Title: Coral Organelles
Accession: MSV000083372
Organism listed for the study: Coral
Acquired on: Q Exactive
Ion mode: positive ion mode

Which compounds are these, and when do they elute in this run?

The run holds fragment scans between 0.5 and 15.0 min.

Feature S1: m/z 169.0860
- 79.0544 | 2 (C6H7+ (C3H6O3 lost));
- 81.0701 | 13 (C6H9+ (C3H4O3 lost));
- 85.0287 | 1;
- 85.0649 | 1;
- 86.9559 | 3;
- 86.9639 | 2;
- 91.0543 | 1 (C7H7+ (C2H6O3 lost));
- 93.0700 | 4 (C7H9+ (C2H4O3 lost));
- 95.0128 | 1;
- 95.0492 | 1;
- 95.0855 | 1 (C7H11+ (C2H2O3 lost));
- 99.0441 | 1;
- 99.0804 | 2 (C6H11O+ (C3H2O2 lost));
- 104.9662 | 1;
- 105.0697 | 1;
- 109.0649 | 24 (C7H9O+ (C2H4O2 lost));
- 109.1013 | 1;
- 111.0440 | 8 (C6H7O2+ (C3H6O lost));
- 111.0803 | 1 (C7H11O+ (C2H2O2 lost));
- 119.0489 | 1;
- 123.0804 | 13;
- 123.1169 | 1;
- 127.0753 | 4 (C7H11O2+ (C2H2O lost));
- 128.0192 | 1;
- 133.1012 | 2;
- 140.0462 | 1;
- 141.0909 | 4 (C8H13O2+ (CO lost));
- 146.0299 | 2;
- 151.0757 | 2 (C9H11O2+ (H2O lost));
- 151.1114 | 1;
- 169.0860 | 100 (C9H13O3+ precursor)
Feature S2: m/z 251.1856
- 99.0804 | 3;
- 117.0911 | 100 (C6H13O2+);
- 135.1016 | 3;
- 163.0740 | 3;
- 171.0523 | 2;
- 175.1328 | 12 (C9H19O3+ (C3H8O2 lost));
- 193.0836 | 73;
- 204.9594 | 3;
- 222.9704 | 3;
- 251.1838 | 17 (C12H27O5+ precursor)
Feature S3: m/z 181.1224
- 79.0545 | 1;
- 81.0700 | 2 (C6H9+);
- 93.0700 | 3 (C7H9+ (C4H8O2 lost));
- 95.0856 | 5 (C7H11+ (C4H6O2 lost));
- 97.0652 | 1;
- 107.0857 | 9 (C8H11+ (C3H6O2 lost));
- 109.1011 | 1 (C8H13+ (C3H4O2 lost));
- 111.0804 | 1;
- 111.9683 | 1;
- 116.0025 | 1;
- 116.9720 | 1;
- 119.0854 | 1 (C9H11+ (C2H6O2 lost));
- 121.0651 | 1;
- 121.1013 | 9 (C9H13+ (C2H4O2 lost));
- 123.0419 | 1;
- 123.0806 | 25;
- 125.0600 | 1 (C7H9O2+ (C4H8 lost));
- 129.9792 | 1;
- 135.0810 | 1;
- 135.1170 | 19 (C10H15+ (CH2O2 lost));
- 137.1327 | 1 (C10H17+ (CO2 lost));
- 139.0754 | 5 (C8H11O2+ (C3H6 lost));
- 140.0684 | 4;
- 145.1013 | 5 (C11H13+ (2 H2O lost));
- 153.1274 | 1 (C10H17O+ (CO lost));
- 163.1120 | 16 (C11H15O+ (H2O lost));
- 181.1225 | 100 (C11H17O2+ precursor)
Feature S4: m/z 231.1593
- 79.0545 | 2;
- 81.0701 | 3;
- 83.0857 | 11 (C6H11+);
- 93.0701 | 2;
- 97.1013 | 42 (C7H13+);
- 107.0856 | 10 (C8H11+);
- 111.0805 | 1;
- 125.0962 | 61 (C8H13O+);
- 135.0804 | 4;
- 143.1067 | 5 (C8H15O2+ (C4H8O2 lost));
- 153.0913 | 5 (C9H13O2+ (C3H10O2 lost));
- 171.1017 | 18 (C9H15O3+ (C3H8O lost));
- 189.1123 | 100 (C9H17O4+ (C3H6 lost))
Feature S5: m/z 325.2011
- 111.0440 | 5 (C6H7O2+);
- 115.0391 | 3;
- 123.0417 | 1;
- 125.0599 | 1;
- 149.0963 | 1;
- 153.0547 | 8 (C8H9O3+);
- 163.0390 | 1;
- 163.1117 | 1;
- 181.0495 | 5 (C9H9O4+);
- 181.1224 | 2;
- 191.1067 | 5 (C12H15O2+);
- 209.1173 | 100 (C12H17O3+);
- 219.1017 | 3;
- 237.1122 | 94 (C13H17O4+ (C5H12O lost));
- 251.1277 | 3;
- 265.1797 | 1;
- 269.1384 | 21 (C14H21O5+ (C4H8 lost));
- 293.1747 | 9 (C17H25O4+ (CH4O lost));
- 325.2011 | 6 (C18H29O5+ precursor)
Feature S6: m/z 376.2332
- 79.0546 | 4;
- 81.0701 | 15 (C6H9+);
- 83.0857 | 4 (C6H11+);
- 85.0284 | 2;
- 85.0648 | 2;
- 87.0441 | 2;
- 93.0699 | 2;
- 95.0491 | 2;
- 95.0857 | 4;
- 97.0650 | 12 (C6H9O+);
- 99.0443 | 9 (C5H7O2+);
- 99.0806 | 25 (C6H11O+);
- 101.0598 | 84 (C5H9O2+);
- 107.0854 | 2;
- 109.0646 | 2;
- 109.1013 | 4;
- 111.0443 | 2;
- 111.0805 | 4;
- 113.0597 | 7 (C6H9O2+);
- 115.0754 | 29 (C6H11O2+);
- 119.0704 | 9 (C5H11O3+);
- 121.1010 | 2;
- 123.0805 | 6;
- 125.0597 | 2;
- 125.0963 | 2;
- 129.0912 | 2;
- 131.0705 | 6 (C6H11O3+);
- 137.0959 | 3;
- 143.0702 | 11 (C7H11O3+);
- 157.0860 | 2;
- 169.0860 | 3;
- 187.1329 | 3;
- 199.1331 | 4 (C11H19O3+);
- 241.1436 | 39 (C13H21O4+);
- 243.1596 | 3;
- 359.2067 | 100 (C18H31O7+ (NH3 lost))
Feature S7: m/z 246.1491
- 83.0493 | 1;
- 94.0653 | 33 (C6H8N+);
- 95.0855 | 2;
- 97.0648 | 1;
- 99.0805 | 2;
- 101.0599 | 3;
- 109.0649 | 8 (C7H9O+);
- 111.0442 | 100 (C6H7O2+);
- 113.0598 | 1;
- 119.0857 | 2;
- 123.0806 | 2;
- 123.1171 | 2;
- 135.0809 | 1;
- 141.0914 | 1;
- 146.0602 | 24 (C9H8NO+);
- 147.1169 | 3;
- 151.1120 | 3;
- 158.0966 | 8 (C11H12N+ (C4H8O2 lost));
- 169.0860 | 7;
- 176.1074 | 2;
- 183.1382 | 1;
- 186.0916 | 20 (C12H12NO+ (C3H8O lost));
- 193.1225 | 5 (C12H17O2+ (C3H3N lost));
- 204.1021 | 23 (C12H14NO2+ (C3H6 lost));
- 211.1331 | 4;
- 228.1374 | 1;
- 229.1434 | 1;
- 246.1494 | 27 (C15H20NO2+ precursor)
Feature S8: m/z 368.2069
- 109.1012 | 2;
- 123.0419 | 5;
- 124.0450 | 1;
- 131.0703 | 1;
- 137.0577 | 2;
- 142.0864 | 1;
- 149.0235 | 100 (C8H5O3+);
- 180.0716 | 1;
- 205.0859 | 10 (C12H13O3+);
- 207.0291 | 22;
- 237.1107 | 2;
- 238.1131 | 4;
- 249.0762 | 7;
- 310.9292 | 1;
- 327.0797 | 1
Feature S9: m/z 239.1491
- 87.0442 | 2;
- 89.0598 | 100 (C4H9O2+);
- 107.0704 | 3;
- 133.0860 | 41 (C6H13O3+);
- 151.0967 | 4;
- 177.1123 | 4 (C8H17O4+ (C2H6O2 lost));
- 195.1230 | 2;
- 239.1491 | 11 (C10H23O6+ precursor)
Feature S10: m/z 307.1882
- 90.9767 | 2;
- 97.0648 | 1 (C6H9O+);
- 99.0440 | 1 (C5H7O2+);
- 101.0599 | 1 (C5H9O2+);
- 107.0856 | 1 (C8H11+);
- 109.0648 | 1 (C7H9O+);
- 113.0596 | 1 (C6H9O2+);
- 123.0417 | 2;
- 123.0801 | 1;
- 156.8073 | 1;
- 157.9712 | 1;
- 179.1067 | 1 (C11H15O2+);
- 191.0674 | 1 (C9H12NaO3+);
- 193.0839 | 2 (C9H14NaO3+);
- 226.9942 | 1;
- 247.1314 | 1 (C13H20NaO3+ (C3H8O lost));
- 249.1097 | 9 (C12H18NaO4+ (C4H10 lost));
- 249.1833 | 6 (C14H26NaO2+ (C2H2O2 lost));
- 289.1410 | 1;
- 307.1883 | 100 (C16H28NaO4+ precursor)
Feature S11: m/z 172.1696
- 116.1071 | 19 (C6H14NO+ (C4H8 lost));
- 125.9609 | 1;
- 130.1591 | 17 (C8H20N+ (C2H2O lost));
- 130.9662 | 1;
- 148.9772 | 3;
- 172.1697 | 100 (C10H22NO+ precursor)
Feature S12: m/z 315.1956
- 81.0700 | 7;
- 83.0857 | 5;
- 85.1010 | 6;
- 95.0855 | 10;
- 97.0647 | 12;
- 109.1012 | 6;
- 113.0599 | 6;
- 123.0418 | 9;
- 123.0804 | 7;
- 147.0804 | 5 (C10H11O+);
- 149.0597 | 7;
- 159.9797 | 4;
- 187.1119 | 99 (C13H15O+);
- 199.1129 | 9 (C14H15O+);
- 213.1279 | 5 (C15H17O+);
- 222.2061 | 5;
- 227.1431 | 7 (C16H19O+ (C4H8O2 lost));
- 251.1784 | 6;
- 269.1893 | 12 (C19H25O+ (CH2O2 lost));
- 315.1951 | 100 (C20H27O3+ precursor)
Feature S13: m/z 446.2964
- 87.0445 | 5 (C4H7O2+);
- 89.0598 | 74 (C4H9O2+);
- 103.0754 | 100 (C5H11O2+);
- 133.0860 | 52 (C6H13O3+);
- 147.1015 | 34 (C7H15O3+);
- 177.1122 | 14 (C8H17O4+);
- 344.7174 | 4;
- 379.8349 | 4;
- 385.2454 | 4;
- 429.2698 | 19 (C19H41O10+ (NH3 lost))
Feature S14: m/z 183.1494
- 83.0495 | 4 (C5H7O+);
- 84.0808 | 1;
- 85.0650 | 10 (C5H9O+ (C5H10N2 lost));
- 90.9478 | 6;
- 95.0855 | 4 (C7H11+ (C3H8N2O lost));
- 100.0758 | 46 (C5H10NO+ (C5H9N lost));
- 108.9583 | 1;
- 113.0598 | 1;
- 113.9638 | 48;
- 119.0855 | 1;
- 123.0805 | 11;
- 123.1169 | 2;
- 125.0960 | 1;
- 131.9743 | 26;
- 137.0965 | 2;
- 141.9587 | 9;
- 154.9904 | 2;
- 156.1385 | 100 (C9H18NO+ (HCN lost));
- 159.9694 | 12;
- 165.0913 | 1;
- 183.1494 | 17 (C10H19N2O+ precursor)
Feature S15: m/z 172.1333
- 81.0700 | 5 (C6H9+ (C3H9NO2 lost));
- 83.0856 | 4 (C6H11+ (C3H7NO2 lost));
- 85.0649 | 2;
- 89.9399 | 1;
- 91.0542 | 3;
- 93.0699 | 2;
- 95.0855 | 6 (C7H11+ (C2H7NO2 lost));
- 107.9505 | 3;
- 109.1012 | 100 (C8H13+ (CH5NO2 lost));
- 111.0806 | 4 (C7H11O+ (C2H7NO lost));
- 119.0855 | 7 (C9H11+ (2 H2O + NH3 lost));
- 125.9611 | 4;
- 127.1119 | 1;
- 130.9664 | 6;
- 137.0961 | 7 (C9H13O+ (H2O + NH3 lost));
- 148.9771 | 15;
- 155.1067 | 11 (C9H15O2+ (NH3 lost));
- 172.1331 | 3 (C9H18NO2+ precursor)
Feature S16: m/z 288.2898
- 83.0859 | 1;
- 85.1013 | 3 (C6H13+);
- 88.0758 | 11;
- 90.9767 | 8;
- 92.8843 | 1;
- 95.0858 | 1 (C7H11+);
- 96.8542 | 1;
- 97.0650 | 2 (C6H9O+);
- 99.0440 | 2;
- 99.0808 | 1;
- 101.0595 | 1 (C5H9O2+);
- 102.0911 | 1;
- 106.0863 | 27;
- 107.0853 | 1 (C8H11+);
- 109.0647 | 1;
- 109.1013 | 1 (C8H13+);
- 110.1089 | 1;
- 111.0438 | 1;
- 111.0803 | 2 (C7H11O+);
- 113.0598 | 2;
- 115.0750 | 1;
- 123.0800 | 2;
- 125.0600 | 1;
- 135.0804 | 1;
- 137.0956 | 1;
- 141.0905 | 1;
- 149.1328 | 1;
- 151.1115 | 1;
- 153.0909 | 1;
- 179.1066 | 2;
- 193.1223 | 1;
- 220.9350 | 2;
- 225.1123 | 1;
- 241.0629 | 1;
- 253.1435 | 1;
- 288.2899 | 100 (C17H38NO2+ precursor)

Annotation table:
S1 (169.0860): Ion C9H13O3+, likely [M+H]+ of C9H12O3; structure open. Observed at 395 s.
Chance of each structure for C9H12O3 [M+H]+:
- 3,5-dimethyl-5-(2-oxopropyl)furan-2-one, CC(=O)CC1(C)C=C(C)C(=O)O1: 10%
- 3-methyl-2-(3-oxobutyl)-2H-furan-5-one, CC(=O)CCC1OC(=O)C=C1C: 8%
- CC(=O)CC1(C)OC(C)=CC1=O (in silico): 4%
- not listed: 78%
S2 (251.1856): Ion C12H27O5+, likely [M+H]+ of C12H26O5; structure open. Confidence 0.99. Observed at 274 s.
Chance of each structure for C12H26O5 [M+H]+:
- Tetrapropylene glycol, CC(O)COC(C)COC(C)COC(C)CO: 45%
- CC(O)COC(C)COCC(C)OCC(C)O: 8%
- CC(O)COCC(C)OC(C)COCC(C)O: 7%
- 1-[2-[2-(2-hydroxypropoxy)propoxy]propoxy]propan-2-ol, CC(O)COCC(C)OCC(C)OCC(C)O: 5%
- CC(CO)OC(C)COCC(C)OC(C)CO (in silico): 3%
- not listed: 32%
S3 (181.1224): Formula C11H16O2, ion [M+H]+. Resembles Dihydroactinidiolide (CC1(C)CCCC2(C)OC(=O)C=C12) but not peak for peak; possibly an isomer. Observed at 470 s.
S4 (231.1593): Ion C12H23O4+, likely [M+H]+ of C12H22O4; structure open. Confidence 1.00. Observed at 528 s.
Chance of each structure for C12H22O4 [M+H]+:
- 9-oxo-9-propan-2-yloxynonanoic acid, CC(C)OC(=O)CCCCCCCC(=O)O (in silico): 6%
- 9-oxo-9-propoxynonanoic acid, CCCOC(=O)CCCCCCCC(=O)O (in silico): 5%
- not listed: 89%
S5 (325.2011): Best ion formula, uncertain: C18H29O5+. Observed at 606 s.
S6 (376.2332): Ion C18H34NO7+, likely [M+NH4]+ of C18H30O7; structure open. Confidence 0.99. Observed at 602 s.
S7 (246.1491): Composition C15H20NO2+; not identified further. Confidence 1.00. Observed at 582 s.
S8 (368.2069): Ion C19H30NO6+, likely [M+NH4]+ of C19H26O6; structure open. Observed at 616 s.
S9 (239.1491): Composition C10H23O6+; not identified further. Class: Organooxygen compounds. Possibly formed in the source. Observed at 145 s.
S10 (307.1882): Composition C16H28NaO4+; not identified further. Another ion of the same compound would help confirm this. Observed at 587 s.
S11 (172.1696): Ion C10H22NO+, likely [M+H]+ of C10H21NO; structure open. Observed at 502 s.
Chance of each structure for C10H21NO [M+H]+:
- N,N-Dibutylacetamide, CCCCN(CCCC)C(C)=O: 17%
- not listed: 83%
S12 (315.1956): Tentative: 1,4a-dimethyl-9-oxo-7-propan-2-yl-3,4,10,10a-tetrahydro-2H-phenanthrene-1-carboxylic acid (C20H26O3, [M+H]+), CC(C)c1ccc2c(c1)C(=O)CC1C(C)(C(=O)O)CCCC21C, or a close isomer. Observed at 611 s.
S13 (446.2964): Ion C19H44NO10+, likely [M+NH4]+ of C19H40O10; structure open. Confidence 0.98. Observed at 268 s.
Chance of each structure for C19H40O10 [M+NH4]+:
- nonaethylene glycol monomethyl ether, COCCOCCOCCOCCOCCOCCOCCOCCOCCO: 50%
- not listed: 50%
S14 (183.1494): Ion C10H19N2O+, likely [M+H]+ of C10H18N2O; structure open. Observed at 350 s.
S15 (172.1333): Ion C9H18NO2+, likely [M+NH4]+ of C9H14O2; structure open. Confidence 0.82. Observed at 256 s.
S16 (288.2898): Composition C17H38NO2+; not identified further. Confidence 0.98. Observed at 526 s.
